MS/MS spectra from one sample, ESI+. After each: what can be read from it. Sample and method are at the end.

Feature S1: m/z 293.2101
81.0700 229 C6H9+
93.0698 215 C7H9+
95.0854 255 C7H11+
107.0854 292 C8H11+
133.1010 226 C10H13+
147.1165 206 C11H15+
149.0960 615 C10H13O+
151.1116 258 C10H15O+
275.2002 999 C18H27O2+
293.2108 796 C18H29O3+ precursor
-> Composition C18H29O3+; not identified further. Likely class: Fatty Acyls. Confidence 1.00. Retention time: 4.6 min.

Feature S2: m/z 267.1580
85.0649 583 C5H9O+
93.0699 365 C7H9+
99.0441 752 C5H7O2+
109.0647 422 C7H9O+
123.0804 362 C8H11O+
191.1067 428 C12H15O2+
205.1225 553 C13H17O2+
231.1378 999 C15H19O2+
249.1485 735 C15H21O3+
267.1584 414 C15H23O4+ precursor
-> Tentative composition C15H23O4+. Confidence 0.80. Retention time: 4.7 min.

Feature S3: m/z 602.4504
81.0700 130 C6H9+
99.0804 148 C6H11O+
101.0595 197 C5H9O2+
103.0753 999 C5H11O2+
115.0749 200 C6H11O2+
117.0908 572 C6H13O2+
125.0963 167
161.1169 280 C8H17O3+
175.1330 179 C9H19O3+
219.1591 125 C11H23O4+
-> Ion C29H64NO11+, likely [M+NH4]+ of C29H60O11; structure open. Confidence 0.90. Retention time: 4.7 min.

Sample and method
Species named by the depositors: Homo sapiens
Acquired on: Q Exactive
Material: surface swab
Setting: house
Extract: ethanol
Title: Homechem LCMS data
